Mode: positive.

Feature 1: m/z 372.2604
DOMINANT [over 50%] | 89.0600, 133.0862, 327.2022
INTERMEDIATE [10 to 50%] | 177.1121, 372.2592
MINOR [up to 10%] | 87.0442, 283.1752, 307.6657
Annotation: Ion C16H38NO8+, likely [M+NH4]+ of C16H34O8; structure open. Likely class: Organooxygen compounds. Estimated probability 0.95. RT = 2.2 min.
Peak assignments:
  372.2592: C16H38NO8+ precursor
  327.2022: C14H31O8+ (C2H7N lost)
  283.1752: C12H27O7+ (C4H11NO lost)
  177.1121: C8H17O4+
  133.0862: C6H13O3+
  89.0600: C4H9O2+
Chance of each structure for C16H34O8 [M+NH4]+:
  CCOCCOCCOCCOCCOCCOCCOCCO, p=0.20
  none of these, p=0.80

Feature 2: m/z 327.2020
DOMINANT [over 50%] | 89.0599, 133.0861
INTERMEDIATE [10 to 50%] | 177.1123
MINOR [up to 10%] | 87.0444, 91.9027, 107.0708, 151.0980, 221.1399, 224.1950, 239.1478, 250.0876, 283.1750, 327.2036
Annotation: Ion formula C14H31O8+; adduct and structure open. Likely class: Organooxygen compounds. Estimated probability 1.00. May be an in-source fragment of scan 1. RT = 2.2 min.
Peak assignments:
  327.2036: C14H31O8+ precursor
  177.1123: C8H17O4+
  133.0861: C6H13O3+
  89.0599: C4H9O2+

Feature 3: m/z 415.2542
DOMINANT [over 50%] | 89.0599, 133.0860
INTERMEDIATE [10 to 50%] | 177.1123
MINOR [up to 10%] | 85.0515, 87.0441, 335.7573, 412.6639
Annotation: Nonaethylene glycol, OCCOCCOCCOCCOCCOCCOCCOCCOCCO; C18H38O10, [M+H]+. No standard was run. Likely class: Organooxygen compounds. Estimated probability 0.92. RT = 2.4 min.
Peak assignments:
  177.1123: C8H17O4+
  133.0860: C6H13O3+
  89.0599: C4H9O2+
  87.0441: C4H7O2+
Chance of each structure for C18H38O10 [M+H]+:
  Nonaethylene glycol, OCCOCCOCCOCCOCCOCCOCCOCCOCCO, p=0.92
  none of these, p=0.08

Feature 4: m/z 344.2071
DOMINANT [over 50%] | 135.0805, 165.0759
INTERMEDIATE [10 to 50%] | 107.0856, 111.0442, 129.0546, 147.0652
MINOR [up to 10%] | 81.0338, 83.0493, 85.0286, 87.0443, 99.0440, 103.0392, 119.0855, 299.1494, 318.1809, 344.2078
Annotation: Tentative composition C17H30NO6+. Estimated probability 0.64. RT = 2.8 min.
Peak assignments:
  344.2078: C17H30NO6+ precursor
  299.1494: C15H23O6+ (C2H7N lost)
  165.0759: C6H13O5+
  147.0652: C6H11O4+
  135.0805: C9H11O+
  129.0546: C6H9O3+
  119.0855: C9H11+
  111.0442: C6H7O2+
  107.0856: C8H11+
  87.0443: C4H7O2+
  85.0286: C4H5O2+
  83.0493: C5H7O+

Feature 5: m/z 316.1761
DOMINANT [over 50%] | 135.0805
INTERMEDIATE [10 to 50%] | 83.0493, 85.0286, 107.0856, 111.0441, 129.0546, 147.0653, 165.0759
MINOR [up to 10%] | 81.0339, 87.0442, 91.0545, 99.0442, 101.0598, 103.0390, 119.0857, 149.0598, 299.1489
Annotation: Ion formula C15H26NO6+; adduct and structure open. Estimated probability 0.99. RT = 2.8 min.
Peak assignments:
  299.1489: C15H23O6+ (NH3 lost)
  165.0759: C6H13O5+
  147.0653: C6H11O4+
  135.0805: C9H11O+
  129.0546: C6H9O3+
  119.0857: C9H11+
  111.0441: C6H7O2+
  107.0856: C8H11+
  103.0390: C4H7O3+
  99.0442: C5H7O2+
  87.0442: C4H7O2+
  85.0286: C4H5O2+
  83.0493: C5H7O+

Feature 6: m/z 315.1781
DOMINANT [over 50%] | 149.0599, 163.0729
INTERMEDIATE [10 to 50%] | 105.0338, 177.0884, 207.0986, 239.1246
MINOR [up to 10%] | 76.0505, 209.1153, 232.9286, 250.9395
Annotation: Ion formula C12H23N6O4+; adduct and structure open. Another ion of the same compound would help confirm this. Estimated probability 0.93. RT = 3.1 min.
Peak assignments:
  239.1246: C9H15N6O2+ (C3H8O2 lost)
  209.1153: C8H13N6O+
  163.0729: C6H7N6+
  105.0338: C7H5O+

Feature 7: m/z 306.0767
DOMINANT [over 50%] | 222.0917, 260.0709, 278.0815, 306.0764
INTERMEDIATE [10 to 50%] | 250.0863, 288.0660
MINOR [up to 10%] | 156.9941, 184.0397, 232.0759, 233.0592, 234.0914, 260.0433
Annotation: Ion C18H12NO4+, likely [M+H]+ of C18H11NO4; structure open. Estimated probability 0.94. RT = 3.1 min.
Peak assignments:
  306.0764: C18H12NO4+ precursor
  288.0660: C18H10NO3+ (H2O lost)
  278.0815: C17H12NO3+ (CO lost)
  260.0709: C17H10NO2+ (CH2O2 lost)
  250.0863: C16H12NO2+ (C2O2 lost)
  232.0759: C16H10NO+ (C2H2O3 lost)
  222.0917: C15H12NO+ (C3O3 lost)

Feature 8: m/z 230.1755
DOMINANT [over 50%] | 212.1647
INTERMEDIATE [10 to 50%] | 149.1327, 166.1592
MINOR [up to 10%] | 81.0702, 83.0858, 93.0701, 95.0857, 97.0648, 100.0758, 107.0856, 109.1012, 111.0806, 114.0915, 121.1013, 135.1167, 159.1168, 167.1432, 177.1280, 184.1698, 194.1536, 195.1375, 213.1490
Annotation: Ion C12H24NO3+, likely [M+H]+ of C12H23NO3; structure open. Likely class: Fatty Acyls. Estimated probability 0.98. RT = 3.3 min.
Peak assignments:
  212.1647: C12H22NO2+ (H2O lost)
  194.1536: C12H20NO+ (2 H2O lost)
  184.1698: C11H22NO+ (CH2O2 lost)
  167.1432: C11H19O+ (CH5NO2 lost)
  166.1592: C11H20N+ (CH2O2 + H2O lost)
  149.1327: C11H17+ (CH7NO3 lost)
  121.1013: C9H13+
  107.0856: C8H11+
  93.0701: C7H9+
  83.0858: C6H11+
  81.0702: C6H9+
Chance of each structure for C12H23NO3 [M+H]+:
  12-amino-12-oxododecanoic acid, NC(=O)CCCCCCCCCCC(=O)O (in silico), p=0.21
  none of these, p=0.79

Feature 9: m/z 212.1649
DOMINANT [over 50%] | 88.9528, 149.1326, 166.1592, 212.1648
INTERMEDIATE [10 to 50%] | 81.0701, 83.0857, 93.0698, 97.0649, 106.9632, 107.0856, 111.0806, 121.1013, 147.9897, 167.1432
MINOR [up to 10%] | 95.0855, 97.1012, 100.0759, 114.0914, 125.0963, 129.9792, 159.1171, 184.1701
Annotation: Ion formula C12H22NO2+; adduct and structure open. Estimated probability 1.00. RT = 3.4 min.
Peak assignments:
  212.1648: C12H22NO2+ precursor
  184.1701: C11H22NO+ (CO lost)
  167.1432: C11H19O+ (CH3NO lost)
  166.1592: C11H20N+ (CH2O2 lost)
  159.1171: C12H15+ (2 H2O + NH3 lost)
  149.1326: C11H17+ (CH5NO2 lost)
  125.0963: C8H13O+ (C4H9NO lost)
  121.1013: C9H13+ (C3H9NO2 lost)
  114.0914: C6H12NO+ (C6H10O lost)
  111.0806: C7H11O+
  107.0856: C8H11+
  100.0759: C5H10NO+
  97.1012: C7H13+
  97.0649: C6H9O+
  95.0855: C7H11+
  93.0698: C7H9+
  83.0857: C6H11+
  81.0701: C6H9+
Chance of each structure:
  azacyclotridecane-2,13-dione, O=C1CCCCCCCCCCC(=O)N1 as [M+H]+, p=0.16
  12-amino-12-oxododecanoic acid, NC(=O)CCCCCCCCCCC(=O)O as [M+H-H2O]+ (in silico), p=0.09
  none of these, p=0.75

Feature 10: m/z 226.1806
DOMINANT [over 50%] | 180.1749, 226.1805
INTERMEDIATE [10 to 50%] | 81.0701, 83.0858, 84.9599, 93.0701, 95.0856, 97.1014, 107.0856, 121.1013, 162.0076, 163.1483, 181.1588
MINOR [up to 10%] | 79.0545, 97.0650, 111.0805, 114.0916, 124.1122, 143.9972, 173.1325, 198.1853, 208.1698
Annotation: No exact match. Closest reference: Brassylic acid, O=C(O)CCCCCCCCCCCC(=O)O ([M+H-H2O]+ 227.1642), shifted by -0.9840 (+HN -O). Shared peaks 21, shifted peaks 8. That gives C13H24NO2+. The formula is firmer than the structure. RT = 3.6 min.
Peak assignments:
  226.1805: C13H24NO2+ precursor
  208.1698: C13H22NO+ (H2O lost)
  181.1588: C12H21O+ (CH3NO lost)
  180.1749: C12H22N+ (CH2O2 lost)
  173.1325: C13H17+ (2 H2O + NH3 lost)
  163.1483: C12H19+ (CH5NO2 lost)
  124.1122: C8H14N+
  121.1013: C9H13+
  114.0916: C6H12NO+
  111.0805: C7H11O+
  107.0856: C8H11+
  97.1014: C7H13+
  97.0650: C6H9O+
  95.0856: C7H11+
  93.0701: C7H9+
  83.0858: C6H11+
  81.0701: C6H9+
  79.0545: C6H7+

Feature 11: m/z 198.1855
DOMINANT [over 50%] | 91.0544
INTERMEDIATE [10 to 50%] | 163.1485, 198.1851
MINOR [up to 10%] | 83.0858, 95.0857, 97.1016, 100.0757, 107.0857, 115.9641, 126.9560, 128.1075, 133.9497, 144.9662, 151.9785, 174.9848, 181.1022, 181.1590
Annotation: Ion formula C12H24NO+; adduct and structure open. Estimated probability 0.99. RT = 3.6 min.
Peak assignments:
  198.1851: C12H24NO+ precursor
  181.1590: C12H21O+ (NH3 lost)
  163.1485: C12H19+ (H2O + NH3 lost)
  128.1075: C7H14NO+ (C5H10 lost)
  107.0857: C8H11+ (C4H13NO lost)
  100.0757: C5H10NO+ (C7H14 lost)
  97.1016: C7H13+
  91.0544: C7H7+
  83.0858: C6H11+

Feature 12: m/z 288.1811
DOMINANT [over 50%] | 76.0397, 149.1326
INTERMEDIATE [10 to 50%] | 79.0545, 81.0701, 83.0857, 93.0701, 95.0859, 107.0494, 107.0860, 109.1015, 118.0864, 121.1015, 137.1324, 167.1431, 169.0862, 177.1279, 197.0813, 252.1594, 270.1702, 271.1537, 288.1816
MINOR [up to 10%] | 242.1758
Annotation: Ion formula C14H26NO5+; adduct and structure open. Likely class: Carboxylic acids and derivatives. Estimated probability 1.00. RT = 3.7 min.
Peak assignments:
  288.1816: C14H26NO5+ precursor
  271.1537: C14H23O5+ (NH3 lost)
  270.1702: C14H24NO4+ (H2O lost)
  252.1594: C14H22NO3+ (2 H2O lost)
  242.1758: C13H24NO3+ (CH2O2 lost)
  177.1279: C12H17O+
  169.0862: C9H13O3+
  167.1431: C11H19O+
  149.1326: C11H17+
  137.1324: C10H17+
  121.1015: C9H13+
  118.0864: C5H12NO2+
  109.1015: C8H13+
  107.0860: C8H11+
  107.0494: C7H7O+
  95.0859: C7H11+
  93.0701: C7H9+
  83.0857: C6H11+
  81.0701: C6H9+
  79.0545: C6H7+
  76.0397: C2H6NO2+

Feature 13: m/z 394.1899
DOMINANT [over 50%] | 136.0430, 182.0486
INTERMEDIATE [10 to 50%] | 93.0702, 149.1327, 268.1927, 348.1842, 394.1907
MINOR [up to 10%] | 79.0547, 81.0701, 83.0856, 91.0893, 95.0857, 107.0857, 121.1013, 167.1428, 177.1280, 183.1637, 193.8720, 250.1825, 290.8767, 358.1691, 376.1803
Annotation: Ion C17H32NO7S+, likely [M+H]+ of C17H31NO7S; structure open. Likely class: Carboxylic acids and derivatives. Estimated probability 0.94. RT = 3.7 min.
Peak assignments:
  394.1907: C17H32NO7S+ precursor
  376.1803: C17H30NO6S+ (H2O lost)
  358.1691: C17H28NO5S+ (2 H2O lost)
  348.1842: C16H30NO5S+ (CH2O2 lost)
  182.0486: C5H12NO4S+
  177.1280: C12H17O+
  167.1428: C11H19O+
  149.1327: C11H17+
  136.0430: C4H10NO2S+
  107.0857: C8H11+
  95.0857: C7H11+
  93.0702: C7H9+
  81.0701: C6H9+
  79.0547: C6H7+

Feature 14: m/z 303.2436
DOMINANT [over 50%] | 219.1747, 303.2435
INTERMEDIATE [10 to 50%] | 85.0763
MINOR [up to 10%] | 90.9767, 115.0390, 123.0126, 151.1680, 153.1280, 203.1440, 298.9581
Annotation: Ion C19H31N2O+, likely [M+H]+ of C19H30N2O; structure open. Likely class: Benzene and substituted derivatives. Estimated probability 0.84. RT = 3.9 min.
Peak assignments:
  303.2435: C19H31N2O+ precursor
  219.1747: C15H23O+ (C4H8N2 lost)
  85.0763: C4H9N2+

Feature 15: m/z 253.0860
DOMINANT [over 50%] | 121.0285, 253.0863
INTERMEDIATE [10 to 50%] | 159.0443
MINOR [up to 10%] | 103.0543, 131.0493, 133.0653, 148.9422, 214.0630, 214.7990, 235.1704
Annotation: Ion formula C16H13O3+; adduct and structure open. Likely class: Benzene and substituted derivatives. Estimated probability 1.00. RT = 3.9 min.
Peak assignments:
  253.0863: C16H13O3+ precursor
  159.0443: C10H7O2+ (C6H6O lost)
  131.0493: C9H7O+
  121.0285: C7H5O2+
  103.0543: C8H7+

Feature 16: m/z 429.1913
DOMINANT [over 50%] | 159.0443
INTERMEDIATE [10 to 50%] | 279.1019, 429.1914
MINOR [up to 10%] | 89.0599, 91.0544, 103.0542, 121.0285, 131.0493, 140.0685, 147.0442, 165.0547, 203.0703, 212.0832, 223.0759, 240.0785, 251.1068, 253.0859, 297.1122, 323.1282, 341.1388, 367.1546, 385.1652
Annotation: Tentative composition C24H29O7+. Estimated probability 0.56. RT = 3.9 min.
Peak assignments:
  429.1914: C24H29O7+ precursor
  341.1388: C20H21O5+ (C4H8O2 lost)
  323.1282: C20H19O4+
  279.1019: C18H15O3+
  251.1068: C17H15O2+
  203.0703: C12H11O3+
  159.0443: C10H7O2+
  147.0442: C9H7O2+
  131.0493: C9H7O+
  121.0285: C7H5O2+
  103.0542: C8H7+

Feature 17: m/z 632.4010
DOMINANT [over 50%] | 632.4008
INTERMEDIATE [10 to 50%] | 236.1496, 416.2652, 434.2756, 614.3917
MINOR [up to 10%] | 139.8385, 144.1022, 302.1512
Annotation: Formula only (level 4): C32H57NO11, [M+H]+. RT = 3.9 min.
Peak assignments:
  632.4008: C32H58NO11+ precursor
  614.3917: C32H56NO10+ (H2O lost)
  434.2756: C21H40NO8+
  416.2652: C21H38NO7+
  236.1496: C10H22NO5+
  144.1022: C7H14NO2+

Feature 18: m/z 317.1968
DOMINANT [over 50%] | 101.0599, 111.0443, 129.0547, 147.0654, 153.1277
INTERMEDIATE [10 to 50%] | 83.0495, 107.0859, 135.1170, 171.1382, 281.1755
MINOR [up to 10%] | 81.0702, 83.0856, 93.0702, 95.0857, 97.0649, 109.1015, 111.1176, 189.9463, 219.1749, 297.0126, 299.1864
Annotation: Ion C16H29O6+, likely [M+H]+ of C16H28O6; structure open. Estimated probability 0.97. RT = 4.0 min.
Peak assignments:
  299.1864: C16H27O5+ (H2O lost)
  281.1755: C16H25O4+ (2 H2O lost)
  171.1382: C10H19O2+
  153.1277: C10H17O+
  147.0654: C6H11O4+
  135.1170: C10H15+
  129.0547: C6H9O3+
  111.0443: C6H7O2+
  109.1015: C8H13+
  107.0859: C8H11+
  101.0599: C5H9O2+
  97.0649: C6H9O+
  95.0857: C7H11+
  93.0702: C7H9+
  83.0856: C6H11+
  83.0495: C5H7O+
  81.0702: C6H9+

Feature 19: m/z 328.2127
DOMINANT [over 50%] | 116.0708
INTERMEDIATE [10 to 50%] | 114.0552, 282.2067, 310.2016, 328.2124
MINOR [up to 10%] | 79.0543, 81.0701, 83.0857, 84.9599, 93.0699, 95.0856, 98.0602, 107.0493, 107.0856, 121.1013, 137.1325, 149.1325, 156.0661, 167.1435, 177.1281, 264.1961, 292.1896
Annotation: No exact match. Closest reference: 3-hydroxyundecanoyl proline, CCCCCCCCC(O)CC(=O)N1CCCC1C(=O)O ([M+H]+ 300.2169), shifted by +27.9949 (+CO). 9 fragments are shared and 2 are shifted. Formula C17H29NO5, [M+H]+. Treat the relationship as a lead only. RT = 4.0 min.
Peak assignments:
  328.2124: C17H30NO5+ precursor
  310.2016: C17H28NO4+ (H2O lost)
  282.2067: C16H28NO3+ (CH2O2 lost)
  264.1961: C16H26NO2+ (CH2O2 + H2O lost)
  177.1281: C12H17O+
  167.1435: C11H19O+
  149.1325: C11H17+
  121.1013: C9H13+
  116.0708: C5H10NO2+
  114.0552: C5H8NO2+
  107.0856: C8H11+
  107.0493: C7H7O+
  98.0602: C5H8NO+
  95.0856: C7H11+
  93.0699: C7H9+
  83.0857: C6H11+
  81.0701: C6H9+
  79.0543: C6H7+

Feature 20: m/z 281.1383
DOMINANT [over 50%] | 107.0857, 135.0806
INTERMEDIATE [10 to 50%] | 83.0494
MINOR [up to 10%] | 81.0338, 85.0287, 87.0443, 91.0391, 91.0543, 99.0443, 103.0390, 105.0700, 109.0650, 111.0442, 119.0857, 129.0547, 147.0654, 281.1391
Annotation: Ion formula C15H21O5+; adduct and structure open. Estimated probability 0.99. RT = 4.4 min.
Peak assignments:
  281.1391: C15H21O5+ precursor
  147.0654: C6H11O4+
  135.0806: C9H11O+
  129.0547: C6H9O3+
  119.0857: C9H11+
  111.0442: C6H7O2+
  107.0857: C8H11+
  91.0391: C3H7O3+
  85.0287: C4H5O2+
  83.0494: C5H7O+
  81.0338: C5H5O+
Chance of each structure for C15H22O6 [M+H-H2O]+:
  Cc1ccc(C2OC(CO)C(O)C(C(O)CO)O2)cc1C, p=0.09
  Cc1ccc(C2OCC(O)C(C(O)C(O)CO)O2)c(C)c1, p=0.05
  none of these, p=0.86

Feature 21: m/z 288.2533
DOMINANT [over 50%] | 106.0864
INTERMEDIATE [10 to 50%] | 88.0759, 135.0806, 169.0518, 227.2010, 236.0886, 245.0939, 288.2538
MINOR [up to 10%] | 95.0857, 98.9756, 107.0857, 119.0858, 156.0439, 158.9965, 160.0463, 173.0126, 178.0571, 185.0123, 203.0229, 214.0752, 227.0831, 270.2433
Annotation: Lauryl diethanolamide, CCCCCCCCCCCC(=O)N(CCO)CCO or a close isomer (C16H33NO3, [M+H]+). Likely class: Fatty Acyls. Estimated probability 0.94. RT = 4.5 min.
Peak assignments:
  288.2538: C16H34NO3+ precursor
  227.2010: C14H27O2+ (C2H7NO lost)
  135.0806: C9H11O+
  107.0857: C8H11+
  106.0864: C4H12NO2+
  88.0759: C4H10NO+
Chance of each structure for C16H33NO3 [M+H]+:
  Lauryl diethanolamide, CCCCCCCCCCCC(=O)N(CCO)CCO, p=0.15
  none of these, p=0.85

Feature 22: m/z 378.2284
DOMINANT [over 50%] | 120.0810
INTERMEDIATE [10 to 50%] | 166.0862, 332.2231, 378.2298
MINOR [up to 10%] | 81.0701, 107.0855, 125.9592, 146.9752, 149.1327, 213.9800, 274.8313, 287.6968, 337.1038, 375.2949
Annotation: Ion C21H32NO5+, likely [M+H]+ of C21H31NO5; structure open. Likely class: Carboxylic acids and derivatives. Estimated probability 0.93. RT = 4.5 min.
Peak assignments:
  378.2298: C21H32NO5+ precursor
  332.2231: C20H30NO3+ (CH2O2 lost)
  166.0862: C9H12NO2+
  149.1327: C11H17+
  120.0810: C8H10N+
  107.0855: C8H11+
  81.0701: C6H9+

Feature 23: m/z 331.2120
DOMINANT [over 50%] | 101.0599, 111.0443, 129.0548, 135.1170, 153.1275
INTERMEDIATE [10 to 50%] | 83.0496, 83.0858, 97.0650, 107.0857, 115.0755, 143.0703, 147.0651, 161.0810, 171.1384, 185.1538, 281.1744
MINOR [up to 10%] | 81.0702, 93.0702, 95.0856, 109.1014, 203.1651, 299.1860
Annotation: Ion formula C17H31O6+; adduct and structure open. Likely class: Fatty Acyls. Estimated probability 1.00. RT = 4.6 min.
Peak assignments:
  299.1860: C16H27O5+ (CH4O lost)
  281.1744: C16H25O4+ (CH6O2 lost)
  203.1651: C11H23O3+
  185.1538: C11H21O2+
  171.1384: C10H19O2+
  161.0810: C7H13O4+
  153.1275: C10H17O+
  147.0651: C6H11O4+
  143.0703: C7H11O3+
  135.1170: C10H15+
  129.0548: C6H9O3+
  115.0755: C6H11O2+
  111.0443: C6H7O2+
  109.1014: C8H13+
  107.0857: C8H11+
  101.0599: C5H9O2+
  97.0650: C6H9O+
  95.0856: C7H11+
  93.0702: C7H9+
  83.0858: C6H11+
  83.0496: C5H7O+
  81.0702: C6H9+

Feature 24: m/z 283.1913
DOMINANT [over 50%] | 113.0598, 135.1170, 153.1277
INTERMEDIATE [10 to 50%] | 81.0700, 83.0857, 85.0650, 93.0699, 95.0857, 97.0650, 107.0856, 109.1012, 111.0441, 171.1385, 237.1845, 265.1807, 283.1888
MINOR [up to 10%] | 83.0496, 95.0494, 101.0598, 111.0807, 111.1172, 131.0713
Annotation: Ion formula C16H27O4+; adduct and structure open. Estimated probability 0.99. RT = 4.6 min.
Peak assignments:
  283.1888: C16H27O4+ precursor
  265.1807: C16H25O3+ (H2O lost)
  237.1845: C15H25O2+ (CH2O2 lost)
  171.1385: C10H19O2+
  153.1277: C10H17O+
  135.1170: C10H15+
  131.0713: C6H11O3+
  113.0598: C6H9O2+
  111.1172: C8H15+
  111.0807: C7H11O+
  111.0441: C6H7O2+
  109.1012: C8H13+
  107.0856: C8H11+
  101.0598: C5H9O2+
  97.0650: C6H9O+
  95.0857: C7H11+
  95.0494: C6H7O+
  93.0699: C7H9+
  85.0650: C5H9O+
  83.0857: C6H11+
  83.0496: C5H7O+
  81.0700: C6H9+

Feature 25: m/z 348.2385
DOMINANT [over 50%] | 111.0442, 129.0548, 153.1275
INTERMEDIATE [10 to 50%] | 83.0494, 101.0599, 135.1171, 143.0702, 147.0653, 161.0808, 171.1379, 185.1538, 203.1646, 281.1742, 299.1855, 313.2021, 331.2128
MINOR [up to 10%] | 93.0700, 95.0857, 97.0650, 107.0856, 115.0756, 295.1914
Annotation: Ion C17H34NO6+, likely [M+NH4]+ of C17H30O6; structure open. Likely class: Fatty Acyls. Estimated probability 1.00. RT = 4.6 min.
Peak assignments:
  331.2128: C17H31O6+ (NH3 lost)
  313.2021: C17H29O5+ (H2O + NH3 lost)
  299.1855: C16H27O5+ (CH7NO lost)
  295.1914: C17H27O4+ (2 H2O + NH3 lost)
  281.1742: C16H25O4+ (CH9NO2 lost)
  203.1646: C11H23O3+
  185.1538: C11H21O2+
  171.1379: C10H19O2+
  161.0808: C7H13O4+
  153.1275: C10H17O+
  147.0653: C6H11O4+
  143.0702: C7H11O3+
  135.1171: C10H15+
  129.0548: C6H9O3+
  115.0756: C6H11O2+
  111.0442: C6H7O2+
  107.0856: C8H11+
  101.0599: C5H9O2+
  97.0650: C6H9O+
  95.0857: C7H11+
  93.0700: C7H9+
  83.0494: C5H7O+

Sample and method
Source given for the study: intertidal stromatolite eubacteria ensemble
Instrument: Q Exactive
Preparation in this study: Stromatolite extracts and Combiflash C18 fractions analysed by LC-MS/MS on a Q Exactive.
Setting: intertidal pool
Data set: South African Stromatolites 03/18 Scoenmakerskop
